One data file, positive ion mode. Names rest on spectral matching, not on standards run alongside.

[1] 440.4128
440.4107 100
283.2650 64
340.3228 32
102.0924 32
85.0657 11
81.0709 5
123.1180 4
Likely formula C27H53NO3 ([M+H]+, ion C27H54NO3+). Class: Fatty Acyls. Observed at 13.5 min.
Ranked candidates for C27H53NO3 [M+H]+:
- CCCCCCCCCCCCCCCC(=O)OCCN1C(C)(C)CC(O)CC1(C)C (in silico) (0.20)
- not listed (0.80)
Peak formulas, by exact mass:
- m/z 81.0709 C6H9+
- m/z 85.0657 C5H9O+
- m/z 102.0924 C5H12NO+
- m/z 123.1180 C9H15+
- m/z 283.2650 C18H35O2+
- m/z 340.3228 C21H42NO2+
- m/z 440.4107 precursor

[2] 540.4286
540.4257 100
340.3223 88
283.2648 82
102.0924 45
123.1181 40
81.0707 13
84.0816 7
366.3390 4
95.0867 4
Likely formula C31H57NO6 ([M+H]+, ion C31H58NO6+). Class: Fatty Acyls. Observed at 13.9 min.
Ranked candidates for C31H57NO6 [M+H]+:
- CCCCCCCCCCCCCCCC(=O)OCCN1C(C)(C)CC(OC(=O)CCC(=O)O)CC1(C)C (in silico) (0.23)
- not listed (0.77)
Peak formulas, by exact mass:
- m/z 81.0707 C6H9+
- m/z 84.0816 C5H10N+
- m/z 95.0867 C7H11+
- m/z 102.0924 C5H12NO+
- m/z 123.1181 C9H15+
- m/z 283.2648 C18H35O2+
- m/z 340.3223 C21H42NO2+
- m/z 366.3390 C23H44NO2+
- m/z 540.4257 precursor

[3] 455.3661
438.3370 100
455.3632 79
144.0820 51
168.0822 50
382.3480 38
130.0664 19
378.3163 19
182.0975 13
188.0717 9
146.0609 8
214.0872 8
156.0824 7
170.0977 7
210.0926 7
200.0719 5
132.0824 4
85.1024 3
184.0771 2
Likely formula C29H46N2O2 ([M+H]+, ion C29H47N2O2+). Observed at 14.5 min.
Ranked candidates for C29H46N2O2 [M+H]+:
- CCCCCCCCCCCCCCCCCC1NC(C(=O)O)Cc2c1[nH]c1ccccc21 (in silico) (0.20)
- not listed (0.80)
Peak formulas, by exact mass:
- m/z 130.0664 C9H8N+
- m/z 132.0824 C9H10N+
- m/z 144.0820 C10H10N+
- m/z 146.0609 C9H8NO+
- m/z 156.0824 C11H10N+
- m/z 168.0822 C12H10N+
- m/z 170.0977 C12H12N+
- m/z 182.0975 C13H12N+
- m/z 188.0717 C11H10NO2+
- m/z 200.0719 C12H10NO2+
- m/z 210.0926 C14H12NO+
- m/z 214.0872 C13H12NO2+
- m/z 378.3163 C27H40N+
- m/z 382.3480 C27H44N+
- m/z 438.3370 C29H44NO2+
- m/z 455.3632 precursor

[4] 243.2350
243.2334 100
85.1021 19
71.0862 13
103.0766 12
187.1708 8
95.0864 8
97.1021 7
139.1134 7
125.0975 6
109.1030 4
Likely formula C15H30O2 ([M+H]+, ion C15H31O2+). Observed at 14.8 min.
Peak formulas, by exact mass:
- m/z 71.0862 C5H11+
- m/z 85.1021 C6H13+
- m/z 95.0864 C7H11+
- m/z 97.1021 C7H13+
- m/z 103.0766 C5H11O2+
- m/z 109.1030 C8H13+
- m/z 125.0975 C8H13O+
- m/z 187.1708 C11H23O2+
- m/z 243.2334 precursor

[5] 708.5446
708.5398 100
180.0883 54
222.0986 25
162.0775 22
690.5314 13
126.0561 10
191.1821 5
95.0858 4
C41H73NO8, [M+H]+: Bacteriohopanetetrol carbapseudopentose ether or an isomer (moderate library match). CC12CCC(C(C)CCC(O)C(O)C(O)COC3C(N)C(O)C(O)C3(O)CO)C1CCC1(C)C2CCC2C3(C)CCCC(C)(C)C3CCC21C. (Lipids and lipid-like molecules / Prenol lipids). Observed at 15.1 min.
Peak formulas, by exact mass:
- m/z 95.0858 C7H11+
- m/z 126.0561 C6H8NO2+
- m/z 162.0775 C6H12NO4+
- m/z 180.0883 C6H14NO5+
- m/z 191.1821 C14H23+
- m/z 222.0986 C8H16NO6+
- m/z 690.5314 C41H72NO7+
- m/z 708.5398 precursor

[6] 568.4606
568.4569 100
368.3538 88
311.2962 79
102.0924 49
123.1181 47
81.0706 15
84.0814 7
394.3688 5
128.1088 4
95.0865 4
Likely formula C33H61NO6 ([M+H]+, ion C33H62NO6+). Observed at 15.2 min.
Ranked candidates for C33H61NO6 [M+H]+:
- CCCCCCCCCCCCCCCCCC(=O)OCCN1C(C)(C)CC(OC(=O)CCC(=O)O)CC1(C)C (in silico) (0.22)
- not listed (0.78)
Peak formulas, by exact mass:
- m/z 81.0706 C6H9+
- m/z 84.0814 C5H10N+
- m/z 95.0865 C7H11+
- m/z 102.0924 C5H12NO+
- m/z 123.1181 C9H15+
- m/z 128.1088 C7H14NO+
- m/z 311.2962 C20H39O2+
- m/z 368.3538 C23H46NO2+
- m/z 394.3688 C25H48NO2+
- m/z 568.4569 precursor

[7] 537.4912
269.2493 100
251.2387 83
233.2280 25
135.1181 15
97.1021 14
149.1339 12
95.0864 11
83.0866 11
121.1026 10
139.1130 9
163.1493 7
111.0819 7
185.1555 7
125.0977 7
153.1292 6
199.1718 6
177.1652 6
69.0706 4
Composition C34H65O4+; not identified further. Class: Fatty Acyls. Observed at 15.5 min.
Peak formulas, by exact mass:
- m/z 83.0866 C6H11+
- m/z 95.0864 C7H11+
- m/z 97.1021 C7H13+
- m/z 111.0819 C7H11O+
- m/z 121.1026 C9H13+
- m/z 125.0977 C8H13O+
- m/z 135.1181 C10H15+
- m/z 139.1130 C9H15O+
- m/z 149.1339 C11H17+
- m/z 153.1292 C10H17O+
- m/z 163.1493 C12H19+
- m/z 177.1652 C13H21+
- m/z 185.1555 C11H21O2+
- m/z 199.1718 C12H23O2+
- m/z 233.2280 C17H29+
- m/z 251.2387 C17H31O+
- m/z 269.2493 C17H33O2+

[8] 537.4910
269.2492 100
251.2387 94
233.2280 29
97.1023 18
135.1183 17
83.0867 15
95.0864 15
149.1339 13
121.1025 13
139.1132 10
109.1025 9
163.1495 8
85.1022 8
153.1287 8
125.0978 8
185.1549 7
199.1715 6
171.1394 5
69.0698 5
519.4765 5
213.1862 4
Composition C34H65O4+; not identified further. Class: Fatty Acyls. Observed at 15.6 min.
Peak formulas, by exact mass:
- m/z 69.0698 C5H9+
- m/z 83.0867 C6H11+
- m/z 85.1022 C6H13+
- m/z 95.0864 C7H11+
- m/z 97.1023 C7H13+
- m/z 109.1025 C8H13+
- m/z 121.1025 C9H13+
- m/z 125.0978 C8H13O+
- m/z 135.1183 C10H15+
- m/z 139.1132 C9H15O+
- m/z 149.1339 C11H17+
- m/z 153.1287 C10H17O+
- m/z 163.1495 C12H19+
- m/z 171.1394 C10H19O2+
- m/z 185.1549 C11H21O2+
- m/z 199.1715 C12H23O2+
- m/z 233.2280 C17H29+
- m/z 251.2387 C17H31O+
- m/z 269.2492 C17H33O2+
- m/z 519.4765 C34H63O3+

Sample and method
Organism: Burkholderia cenocepacia
MS platform: impact II
This injection: extract: ethyl acetate liquid-liquid; strain: C5424; dose: 30 uM; time: 24 h; medium: SCFM2
Title: Burkholderia trimethoprim SCFM2vsLB
